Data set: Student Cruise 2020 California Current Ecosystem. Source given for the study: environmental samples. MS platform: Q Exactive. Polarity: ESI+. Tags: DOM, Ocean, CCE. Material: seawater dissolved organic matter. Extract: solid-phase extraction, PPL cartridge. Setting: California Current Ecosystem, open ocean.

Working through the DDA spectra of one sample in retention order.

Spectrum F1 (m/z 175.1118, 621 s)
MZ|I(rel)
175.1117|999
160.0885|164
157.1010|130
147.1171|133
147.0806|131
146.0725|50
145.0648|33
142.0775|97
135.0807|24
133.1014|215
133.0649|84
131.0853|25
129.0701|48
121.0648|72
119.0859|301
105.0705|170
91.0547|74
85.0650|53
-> The ion is C12H15O+. (p = 1.00).
Peak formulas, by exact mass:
  175.1117: C12H15O+ precursor
  160.0885: C11H12O+•
  157.1010: C12H13+ (loss of H2O)
  147.1171: C11H15+ (loss of CO)
  147.0806: C10H11O+ (loss of C2H4)
  146.0725: C10H10O+•
  145.0648: C10H9O+ (loss of C2H6)
  142.0775: C11H10+•
  135.0807: C9H11O+ (loss of C3H4)
  133.1014: C10H13+ (loss of C2H2O)
  133.0649: C9H9O+ (loss of C3H6)
  131.0853: C10H11+ (loss of C2H4O)
  129.0701: C10H9+ (loss of C2H6O)
  121.0648: C8H9O+ (loss of C4H6)
  119.0859: C9H11+ (loss of C3H4O)
  105.0705: C8H9+ (loss of C4H6O)
  91.0547: C7H7+ (loss of C5H8O)
  85.0650: C5H9O+ (loss of C7H6)

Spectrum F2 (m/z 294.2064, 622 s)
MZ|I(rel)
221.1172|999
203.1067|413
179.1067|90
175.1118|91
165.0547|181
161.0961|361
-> The ion is C17H28NO3+. Class: Benzene and substituted derivatives. (p = 1.00).
Peak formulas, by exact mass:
  221.1172: C13H17O3+ (loss of C4H11N)
  179.1067: C11H15O2+
  175.1118: C12H15O+
  165.0547: C9H9O3+
  161.0961: C11H13O+

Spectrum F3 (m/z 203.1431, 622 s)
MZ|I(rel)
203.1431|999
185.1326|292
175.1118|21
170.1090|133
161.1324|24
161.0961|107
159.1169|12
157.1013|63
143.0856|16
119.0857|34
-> The ion is C14H19O+. (p = 1.00).
Peak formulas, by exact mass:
  203.1431: C14H19O+ precursor
  185.1326: C14H17+ (loss of H2O)
  175.1118: C12H15O+ (loss of C2H4)
  170.1090: C13H14+•
  161.1324: C12H17+ (loss of C2H2O)
  161.0961: C11H13O+ (loss of C3H6)
  159.1169: C12H15+ (loss of C2H4O)
  157.1013: C12H13+ (loss of C2H6O)
  143.0856: C11H11+ (loss of C3H8O)
  119.0857: C9H11+ (loss of C5H8O)

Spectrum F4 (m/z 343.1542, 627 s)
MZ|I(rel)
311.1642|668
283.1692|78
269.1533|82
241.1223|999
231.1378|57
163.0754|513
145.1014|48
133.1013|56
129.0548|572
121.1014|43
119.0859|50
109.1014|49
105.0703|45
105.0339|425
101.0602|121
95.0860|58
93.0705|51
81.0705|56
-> Tentative composition C20H23O5+. (p = 0.88).
Peak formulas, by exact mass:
  241.1223: C16H17O2+
  231.1378: C15H19O2+
  163.0754: C10H11O2+
  145.1014: C11H13+
  133.1013: C10H13+
  129.0548: C6H9O3+
  121.1014: C9H13+
  119.0859: C9H11+
  109.1014: C8H13+
  105.0703: C8H9+
  105.0339: C7H5O+
  101.0602: C5H9O2+
  95.0860: C7H11+
  93.0705: C7H9+
  81.0705: C6H9+

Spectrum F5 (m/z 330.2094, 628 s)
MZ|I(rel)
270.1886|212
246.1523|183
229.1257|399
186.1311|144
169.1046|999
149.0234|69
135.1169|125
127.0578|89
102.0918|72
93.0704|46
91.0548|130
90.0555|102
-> C17H32NO3S+; most likely C17H31NO3S as [M+H]+. No structure assigned. Class: Carboxylic acids and derivatives. (p = 0.91).
Peak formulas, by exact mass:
  270.1886: C15H28NOS+ (loss of C2H4O2)
  246.1523: C12H24NO2S+ (loss of C5H8O)
  229.1257: C12H21O2S+
  186.1311: C10H20NS+
  169.1046: C10H17S+
  135.1169: C10H15+
  127.0578: C7H11S+
  102.0918: C5H12NO+
  93.0704: C7H9+
  91.0548: C7H7+
  90.0555: C3H8NO2+

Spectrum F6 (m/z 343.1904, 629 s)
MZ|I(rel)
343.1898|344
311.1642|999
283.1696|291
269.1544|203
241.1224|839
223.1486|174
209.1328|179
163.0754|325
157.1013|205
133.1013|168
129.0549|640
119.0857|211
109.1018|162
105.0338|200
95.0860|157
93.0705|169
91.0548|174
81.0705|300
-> The ion is C21H27O4+. (p = 1.00).
Peak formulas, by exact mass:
  343.1898: C21H27O4+ precursor
  311.1642: C20H23O3+ (loss of CH4O)
  283.1696: C19H23O2+ (loss of C2H4O2)
  269.1544: C18H21O2+ (loss of C3H6O2)
  241.1224: C16H17O2+
  223.1486: C17H19+
  209.1328: C16H17+
  163.0754: C10H11O2+
  157.1013: C12H13+
  133.1013: C10H13+
  129.0549: C6H9O3+
  119.0857: C9H11+
  109.1018: C8H13+
  105.0338: C7H5O+
  95.0860: C7H11+
  93.0705: C7H9+
  91.0548: C7H7+
  81.0705: C6H9+

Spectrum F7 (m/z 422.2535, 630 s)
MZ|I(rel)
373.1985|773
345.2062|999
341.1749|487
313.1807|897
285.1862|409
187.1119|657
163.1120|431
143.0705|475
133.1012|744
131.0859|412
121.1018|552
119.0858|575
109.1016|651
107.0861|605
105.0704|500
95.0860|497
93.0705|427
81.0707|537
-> C23H36NO6+; most likely C23H32O6 as [M+NH4]+. No structure assigned. (p = 0.94).
Peak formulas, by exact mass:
  345.2062: C21H29O4+ (loss of C2H7NO2)
  341.1749: C21H25O4+ (loss of C2H11NO2)
  313.1807: C20H25O3+
  285.1862: C19H25O2+
  187.1119: C13H15O+
  163.1120: C11H15O+
  143.0705: C7H11O3+
  133.1012: C10H13+
  131.0859: C10H11+
  121.1018: C9H13+
  119.0858: C9H11+
  109.1016: C8H13+
  107.0861: C8H11+
  105.0704: C8H9+
  95.0860: C7H11+
  93.0705: C7H9+
  81.0707: C6H9+

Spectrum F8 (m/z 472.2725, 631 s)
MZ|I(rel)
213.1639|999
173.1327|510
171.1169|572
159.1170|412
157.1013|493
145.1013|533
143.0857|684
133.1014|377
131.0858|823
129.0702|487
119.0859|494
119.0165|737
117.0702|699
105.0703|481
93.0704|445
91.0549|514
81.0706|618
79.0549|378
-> The ion is C24H42NO6S+. (p = 0.93).
Peak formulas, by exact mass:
  213.1639: C16H21+
  173.1327: C13H17+
  171.1169: C13H15+
  159.1170: C12H15+
  157.1013: C12H13+
  145.1013: C11H13+
  143.0857: C11H11+
  133.1014: C10H13+
  131.0858: C10H11+
  129.0702: C10H9+
  119.0859: C9H11+
  119.0165: C4H7O2S+
  117.0702: C9H9+
  105.0703: C8H9+
  93.0704: C7H9+
  91.0549: C7H7+
  81.0706: C6H9+
  79.0549: C6H7+

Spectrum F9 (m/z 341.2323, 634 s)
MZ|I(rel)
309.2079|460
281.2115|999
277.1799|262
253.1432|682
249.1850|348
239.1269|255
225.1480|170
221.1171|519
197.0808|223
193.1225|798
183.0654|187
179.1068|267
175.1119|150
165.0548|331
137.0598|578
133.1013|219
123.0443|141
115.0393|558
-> C19H33O5+; most likely C19H32O5 as [M+H]+. No structure assigned. (p = 0.90).
Peak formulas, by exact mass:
  309.2079: C18H29O4+ (loss of CH4O)
  281.2115: C17H29O3+ (loss of C2H4O2)
  277.1799: C17H25O3+ (loss of C2H8O2)
  249.1850: C16H25O2+ (loss of C3H8O3)
  197.0808: C10H13O4+
  193.1225: C12H17O2+
  183.0654: C9H11O4+
  179.1068: C11H15O2+
  175.1119: C12H15O+
  165.0548: C9H9O3+
  137.0598: C8H9O2+
  133.1013: C10H13+
  123.0443: C7H7O2+
  115.0393: C5H7O3+

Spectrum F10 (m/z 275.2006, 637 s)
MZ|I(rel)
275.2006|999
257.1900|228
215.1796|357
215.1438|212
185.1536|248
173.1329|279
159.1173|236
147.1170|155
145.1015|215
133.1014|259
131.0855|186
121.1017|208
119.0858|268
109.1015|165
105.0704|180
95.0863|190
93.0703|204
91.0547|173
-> The ion is C18H27O2+. (p = 1.00).
Peak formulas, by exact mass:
  275.2006: C18H27O2+ precursor
  257.1900: C18H25O+ (loss of H2O)
  215.1796: C16H23+ (loss of C2H4O2)
  215.1438: C15H19O+ (loss of C3H8O)
  185.1536: C11H21O2+ (loss of C7H6)
  173.1329: C13H17+
  159.1173: C12H15+
  147.1170: C11H15+
  145.1015: C11H13+
  133.1014: C10H13+
  131.0855: C10H11+
  121.1017: C9H13+
  119.0858: C9H11+
  109.1015: C8H13+
  105.0704: C8H9+
  95.0863: C7H11+
  93.0703: C7H9+
  91.0547: C7H7+

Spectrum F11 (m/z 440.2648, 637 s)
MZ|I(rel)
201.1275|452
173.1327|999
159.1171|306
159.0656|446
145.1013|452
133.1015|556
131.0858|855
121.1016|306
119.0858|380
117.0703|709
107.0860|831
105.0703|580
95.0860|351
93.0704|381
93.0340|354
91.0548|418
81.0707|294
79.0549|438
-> C23H38NO7+; most likely C23H34O7 as [M+NH4]+. No structure assigned. (p = 0.99).
Peak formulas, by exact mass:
  201.1275: C14H17O+
  173.1327: C13H17+
  159.1171: C12H15+
  159.0656: C7H11O4+
  145.1013: C11H13+
  133.1015: C10H13+
  131.0858: C10H11+
  121.1016: C9H13+
  119.0858: C9H11+
  117.0703: C9H9+
  107.0860: C8H11+
  105.0703: C8H9+
  95.0860: C7H11+
  93.0704: C7H9+
  93.0340: C6H5O+
  91.0548: C7H7+
  81.0707: C6H9+
  79.0549: C6H7+

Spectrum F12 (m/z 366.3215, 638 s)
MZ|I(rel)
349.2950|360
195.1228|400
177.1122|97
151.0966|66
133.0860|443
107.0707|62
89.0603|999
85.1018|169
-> C19H44NO5+; most likely C19H40O5 as [M+NH4]+. No structure assigned. Class: Organooxygen compounds. (p = 0.99).
Peak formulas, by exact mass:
  349.2950: C19H41O5+ (loss of NH3)
  195.1228: C8H19O5+
  151.0966: C6H15O4+
  107.0707: C4H11O3+
  85.1018: C6H13+
Possible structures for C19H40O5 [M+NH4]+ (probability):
  2-[2-[2-(2-undecoxyethoxy)ethoxy]ethoxy]ethanol, CCCCCCCCCCCOCCOCCOCCOCCO 0.49
  not listed 0.51

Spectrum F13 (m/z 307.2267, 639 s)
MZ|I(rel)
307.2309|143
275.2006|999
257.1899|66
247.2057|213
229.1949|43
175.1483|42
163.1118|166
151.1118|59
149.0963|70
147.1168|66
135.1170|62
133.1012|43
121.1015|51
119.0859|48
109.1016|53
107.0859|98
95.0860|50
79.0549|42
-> C19H31O3+; most likely C19H30O3 as [M+H]+. No structure assigned. (p = 0.92).
Peak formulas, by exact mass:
  307.2309: C19H31O3+ precursor
  275.2006: C18H27O2+ (loss of CH4O)
  247.2057: C17H27O+ (loss of C2H4O2)
  229.1949: C17H25+ (loss of C2H6O3)
  175.1483: C13H19+
  163.1118: C11H15O+
  151.1118: C10H15O+
  149.0963: C10H13O+
  147.1168: C11H15+
  135.1170: C10H15+
  133.1012: C10H13+
  121.1015: C9H13+
  119.0859: C9H11+
  109.1016: C8H13+
  107.0859: C8H11+
  95.0860: C7H11+
  79.0549: C6H7+

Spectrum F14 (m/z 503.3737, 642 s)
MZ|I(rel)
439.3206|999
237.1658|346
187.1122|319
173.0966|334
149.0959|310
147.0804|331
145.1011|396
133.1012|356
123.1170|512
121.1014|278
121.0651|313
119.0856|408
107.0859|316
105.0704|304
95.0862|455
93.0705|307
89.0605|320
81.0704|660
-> The ion is best explained as C31H51O5+.
Peak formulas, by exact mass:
  439.3206: C29H43O3+ (loss of C2H8O2)
  187.1122: C13H15O+
  173.0966: C12H13O+
  149.0959: C10H13O+
  147.0804: C10H11O+
  145.1011: C11H13+
  133.1012: C10H13+
  123.1170: C9H15+
  121.1014: C9H13+
  121.0651: C8H9O+
  119.0856: C9H11+
  107.0859: C8H11+
  105.0704: C8H9+
  95.0862: C7H11+
  93.0705: C7H9+
  81.0704: C6H9+

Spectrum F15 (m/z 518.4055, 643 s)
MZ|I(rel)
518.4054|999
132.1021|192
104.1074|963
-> The ion is C28H56NO7+. (p = 0.98).
Peak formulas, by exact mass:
  518.4054: C28H56NO7+ precursor
  132.1021: C6H14NO2+
  104.1074: C5H14NO+

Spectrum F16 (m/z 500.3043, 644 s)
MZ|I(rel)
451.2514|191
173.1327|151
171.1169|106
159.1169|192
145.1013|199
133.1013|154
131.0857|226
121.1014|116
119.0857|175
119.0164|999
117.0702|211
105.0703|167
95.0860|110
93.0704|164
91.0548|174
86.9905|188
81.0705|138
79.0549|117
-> C26H46NO6S+; most likely C26H42O6S as [M+NH4]+. No structure assigned. (p = 0.92).
Peak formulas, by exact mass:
  451.2514: C25H39O5S+ (loss of CH7NO)
  173.1327: C13H17+
  171.1169: C13H15+
  159.1169: C12H15+
  145.1013: C11H13+
  133.1013: C10H13+
  131.0857: C10H11+
  121.1014: C9H13+
  119.0857: C9H11+
  119.0164: C4H7O2S+
  117.0702: C9H9+
  105.0703: C8H9+
  95.0860: C7H11+
  93.0704: C7H9+
  91.0548: C7H7+
  86.9905: C3H3OS+
  81.0705: C6H9+
  79.0549: C6H7+

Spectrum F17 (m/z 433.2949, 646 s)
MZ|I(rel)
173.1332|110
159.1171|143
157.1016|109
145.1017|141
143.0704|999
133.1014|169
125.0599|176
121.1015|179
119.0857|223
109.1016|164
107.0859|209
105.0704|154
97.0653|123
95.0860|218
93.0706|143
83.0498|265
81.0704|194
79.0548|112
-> The ion is C26H41O5+. (p = 1.00).
Peak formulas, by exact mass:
  173.1332: C13H17+
  159.1171: C12H15+
  157.1016: C12H13+
  145.1017: C11H13+
  143.0704: C7H11O3+
  133.1014: C10H13+
  125.0599: C7H9O2+
  121.1015: C9H13+
  119.0857: C9H11+
  109.1016: C8H13+
  107.0859: C8H11+
  105.0704: C8H9+
  97.0653: C6H9O+
  95.0860: C7H11+
  93.0706: C7H9+
  83.0498: C5H7O+
  81.0704: C6H9+
  79.0548: C6H7+

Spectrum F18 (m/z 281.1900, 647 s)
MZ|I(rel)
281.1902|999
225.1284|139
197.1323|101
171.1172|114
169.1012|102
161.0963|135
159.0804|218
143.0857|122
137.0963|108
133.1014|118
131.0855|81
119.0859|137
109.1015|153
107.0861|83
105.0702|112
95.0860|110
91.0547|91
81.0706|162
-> The ion is C20H25O+. (p = 1.00).
Peak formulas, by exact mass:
  281.1902: C20H25O+ precursor
  225.1284: C16H17O+ (loss of C4H8)
  197.1323: C15H17+ (loss of C5H8O)
  171.1172: C13H15+
  169.1012: C13H13+
  161.0963: C11H13O+
  159.0804: C11H11O+
  143.0857: C11H11+
  137.0963: C9H13O+
  133.1014: C10H13+
  131.0855: C10H11+
  119.0859: C9H11+
  109.1015: C8H13+
  107.0861: C8H11+
  105.0702: C8H9+
  95.0860: C7H11+
  91.0547: C7H7+
  81.0706: C6H9+

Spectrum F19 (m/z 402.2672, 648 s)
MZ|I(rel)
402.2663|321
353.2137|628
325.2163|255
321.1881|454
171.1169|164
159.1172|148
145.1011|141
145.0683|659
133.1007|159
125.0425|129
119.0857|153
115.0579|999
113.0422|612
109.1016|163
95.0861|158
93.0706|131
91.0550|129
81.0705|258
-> C21H40NO4S+; most likely C21H36O4S as [M+NH4]+. No structure assigned. (p = 0.91).
Peak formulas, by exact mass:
  402.2663: C21H40NO4S+ precursor
  171.1169: C13H15+
  159.1172: C12H15+
  145.1011: C11H13+
  145.0683: C7H13OS+
  133.1007: C10H13+
  125.0425: C7H9S+
  119.0857: C9H11+
  115.0579: C6H11S+
  113.0422: C6H9S+
  109.1016: C8H13+
  95.0861: C7H11+
  93.0706: C7H9+
  91.0550: C7H7+
  81.0705: C6H9+

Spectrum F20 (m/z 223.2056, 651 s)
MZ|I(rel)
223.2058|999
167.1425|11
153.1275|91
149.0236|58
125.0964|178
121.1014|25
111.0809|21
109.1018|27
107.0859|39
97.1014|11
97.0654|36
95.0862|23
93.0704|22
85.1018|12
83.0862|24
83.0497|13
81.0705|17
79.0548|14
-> C15H27O+; most likely C15H26O as [M+H]+. No structure assigned. (p = 0.98).
Peak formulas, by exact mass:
  223.2058: C15H27O+ precursor
  153.1275: C10H17O+ (loss of C5H10)
  125.0964: C8H13O+ (loss of C7H14)
  121.1014: C9H13+
  111.0809: C7H11O+
  109.1018: C8H13+
  107.0859: C8H11+
  97.1014: C7H13+
  97.0654: C6H9O+
  95.0862: C7H11+
  93.0704: C7H9+
  85.1018: C6H13+
  83.0862: C6H11+
  83.0497: C5H7O+
  81.0705: C6H9+
  79.0548: C6H7+
Possible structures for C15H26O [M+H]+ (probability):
  3-heptyl-5,5-dimethylcyclohex-2-en-1-one, CCCCCCCC1=CC(=O)CC(C)(C)C1 0.43
  not listed 0.57

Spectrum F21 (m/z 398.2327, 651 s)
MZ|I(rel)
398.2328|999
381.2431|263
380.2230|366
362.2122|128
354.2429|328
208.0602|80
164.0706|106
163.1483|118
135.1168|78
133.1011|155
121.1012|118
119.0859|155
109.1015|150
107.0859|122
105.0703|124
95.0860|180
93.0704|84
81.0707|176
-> The ion is C24H32NO4+. (p = 0.99).
Peak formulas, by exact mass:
  398.2328: C24H32NO4+ precursor
  380.2230: C24H30NO3+ (loss of H2O)
  362.2122: C24H28NO2+ (loss of 2 H2O)
  354.2429: C23H32NO2+ (loss of CO2)
  208.0602: C10H10NO4+
  164.0706: C9H10NO2+
  163.1483: C12H19+
  135.1168: C10H15+
  133.1011: C10H13+
  121.1012: C9H13+
  119.0859: C9H11+
  109.1015: C8H13+
  107.0859: C8H11+
  105.0703: C8H9+
  95.0860: C7H11+
  93.0704: C7H9+
  81.0707: C6H9+

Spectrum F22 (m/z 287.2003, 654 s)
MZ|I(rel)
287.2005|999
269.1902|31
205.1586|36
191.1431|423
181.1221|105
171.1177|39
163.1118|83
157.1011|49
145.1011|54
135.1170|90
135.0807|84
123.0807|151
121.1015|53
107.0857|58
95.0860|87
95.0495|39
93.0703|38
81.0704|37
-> The ion is C19H27O2+. (p = 1.00).
Peak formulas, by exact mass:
  287.2005: C19H27O2+ precursor
  269.1902: C19H25O+ (loss of H2O)
  205.1586: C14H21O+ (loss of C5H6O)
  191.1431: C13H19O+ (loss of C6H8O)
  181.1221: C11H17O2+
  171.1177: C13H15+
  163.1118: C11H15O+
  157.1011: C12H13+
  145.1011: C11H13+
  135.1170: C10H15+
  135.0807: C9H11O+
  123.0807: C8H11O+
  121.1015: C9H13+
  107.0857: C8H11+
  95.0860: C7H11+
  95.0495: C6H7O+
  93.0703: C7H9+
  81.0704: C6H9+

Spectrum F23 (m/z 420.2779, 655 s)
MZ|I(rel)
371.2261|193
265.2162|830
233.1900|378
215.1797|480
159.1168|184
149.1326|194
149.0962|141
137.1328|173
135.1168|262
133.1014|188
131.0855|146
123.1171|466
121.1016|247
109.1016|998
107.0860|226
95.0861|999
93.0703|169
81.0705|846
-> C21H42NO5S+; most likely C21H38O5S as [M+NH4]+. No structure assigned. (p = 0.90).
Peak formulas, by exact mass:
  371.2261: C20H35O4S+ (loss of CH7NO)
  265.2162: C17H29O2+
  215.1797: C16H23+
  159.1168: C12H15+
  149.1326: C11H17+
  149.0962: C10H13O+
  137.1328: C10H17+
  135.1168: C10H15+
  133.1014: C10H13+
  131.0855: C10H11+
  123.1171: C9H15+
  121.1016: C9H13+
  109.1016: C8H13+
  107.0860: C8H11+
  95.0861: C7H11+
  93.0703: C7H9+
  81.0705: C6H9+

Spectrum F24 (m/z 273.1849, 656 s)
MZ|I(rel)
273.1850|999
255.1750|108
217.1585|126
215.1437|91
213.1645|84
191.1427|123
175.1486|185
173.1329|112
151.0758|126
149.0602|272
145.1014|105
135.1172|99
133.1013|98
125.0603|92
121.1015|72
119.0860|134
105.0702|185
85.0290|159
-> The ion is C18H25O2+. (p = 0.99).
Peak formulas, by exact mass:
  273.1850: C18H25O2+ precursor
  255.1750: C18H23O+ (loss of H2O)
  217.1585: C15H21O+ (loss of C3H4O)
  215.1437: C15H19O+ (loss of C3H6O)
  213.1645: C16H21+ (loss of C2H4O2)
  191.1427: C13H19O+ (loss of C5H6O)
  175.1486: C13H19+ (loss of C5H6O2)
  173.1329: C13H17+
  151.0758: C9H11O2+
  149.0602: C9H9O2+
  145.1014: C11H13+
  135.1172: C10H15+
  133.1013: C10H13+
  125.0603: C7H9O2+
  121.1015: C9H13+
  119.0860: C9H11+
  105.0702: C8H9+
  85.0290: C4H5O2+

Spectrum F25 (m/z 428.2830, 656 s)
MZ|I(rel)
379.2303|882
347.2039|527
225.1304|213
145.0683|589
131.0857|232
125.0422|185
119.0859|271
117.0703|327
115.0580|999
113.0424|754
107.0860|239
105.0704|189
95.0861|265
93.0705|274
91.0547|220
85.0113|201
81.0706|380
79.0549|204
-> C23H42NO4S+; most likely C23H38O4S as [M+NH4]+. No structure assigned. (p = 0.96).
Peak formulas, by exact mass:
  379.2303: C22H35O3S+ (loss of CH7NO)
  347.2039: C21H31O2S+ (loss of C2H11NO2)
  145.0683: C7H13OS+
  131.0857: C10H11+
  125.0422: C7H9S+
  119.0859: C9H11+
  117.0703: C9H9+
  115.0580: C6H11S+
  113.0424: C6H9S+
  107.0860: C8H11+
  105.0704: C8H9+
  95.0861: C7H11+
  93.0705: C7H9+
  91.0547: C7H7+
  85.0113: C4H5S+
  81.0706: C6H9+
  79.0549: C6H7+

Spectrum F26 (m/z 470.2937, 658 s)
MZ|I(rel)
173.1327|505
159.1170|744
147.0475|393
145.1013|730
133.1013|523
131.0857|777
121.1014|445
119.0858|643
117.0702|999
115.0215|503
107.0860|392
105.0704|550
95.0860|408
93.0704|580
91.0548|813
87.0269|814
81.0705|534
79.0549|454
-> C25H44NO5S+; most likely C25H40O5S as [M+NH4]+. No structure assigned. (p = 0.80).
Peak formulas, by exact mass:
  173.1327: C13H17+
  159.1170: C12H15+
  147.0475: C6H11O2S+
  145.1013: C11H13+
  133.1013: C10H13+
  131.0857: C10H11+
  121.1014: C9H13+
  119.0858: C9H11+
  117.0702: C9H9+
  115.0215: C5H7OS+
  107.0860: C8H11+
  105.0704: C8H9+
  95.0860: C7H11+
  93.0704: C7H9+
  91.0548: C7H7+
  87.0269: C4H7S+
  81.0705: C6H9+
  79.0549: C6H7+

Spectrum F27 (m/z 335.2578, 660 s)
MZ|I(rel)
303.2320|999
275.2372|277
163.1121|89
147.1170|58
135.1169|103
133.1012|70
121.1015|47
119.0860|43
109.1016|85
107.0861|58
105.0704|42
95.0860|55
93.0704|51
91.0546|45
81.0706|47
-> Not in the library, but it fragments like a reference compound (C=C1CCC2C(C)(C)CCCC2(C)C1CCC(=CC(=O)OC)COC(C)=O) offset by -42.0106 = -C2H2O. Likely C21H34O3, observed as [M+H]+. The scaffold is a hypothesis.
Peak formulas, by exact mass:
  303.2320: C20H31O2+ (loss of CH4O)
  275.2372: C19H31O+ (loss of C2H4O2)
  147.1170: C11H15+
  135.1169: C10H15+
  133.1012: C10H13+
  121.1015: C9H13+
  119.0860: C9H11+
  109.1016: C8H13+
  107.0861: C8H11+
  105.0704: C8H9+
  95.0860: C7H11+
  93.0704: C7H9+
  91.0546: C7H7+
  81.0706: C6H9+

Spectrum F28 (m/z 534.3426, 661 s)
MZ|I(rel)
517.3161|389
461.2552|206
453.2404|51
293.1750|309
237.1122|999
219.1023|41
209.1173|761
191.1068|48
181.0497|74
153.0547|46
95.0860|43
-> C30H48NO7+; most likely C30H44O7 as [M+NH4]+. No structure assigned. (p = 0.92).
Peak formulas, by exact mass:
  517.3161: C30H45O7+ (loss of NH3)
  461.2552: C26H37O7+ (loss of C4H11N)
  293.1750: C17H25O4+
  237.1122: C13H17O4+
  219.1023: C13H15O3+
  209.1173: C12H17O3+
  191.1068: C12H15O2+
  181.0497: C9H9O4+
  153.0547: C8H9O3+
  95.0860: C7H11+

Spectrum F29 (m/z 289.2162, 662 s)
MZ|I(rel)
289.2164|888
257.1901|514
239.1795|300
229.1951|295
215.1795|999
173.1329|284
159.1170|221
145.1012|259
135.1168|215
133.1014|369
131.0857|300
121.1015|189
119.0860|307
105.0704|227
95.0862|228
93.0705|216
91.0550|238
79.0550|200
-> The ion is C19H29O2+. (p = 1.00).
Peak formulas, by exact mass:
  289.2164: C19H29O2+ precursor
  257.1901: C18H25O+ (loss of CH4O)
  239.1795: C18H23+ (loss of CH6O2)
  229.1951: C17H25+ (loss of C2H4O2)
  215.1795: C16H23+ (loss of C3H6O2)
  173.1329: C13H17+
  159.1170: C12H15+
  145.1012: C11H13+
  135.1168: C10H15+
  133.1014: C10H13+
  131.0857: C10H11+
  121.1015: C9H13+
  119.0860: C9H11+
  105.0704: C8H9+
  95.0862: C7H11+
  93.0705: C7H9+
  91.0550: C7H7+
  79.0550: C6H7+
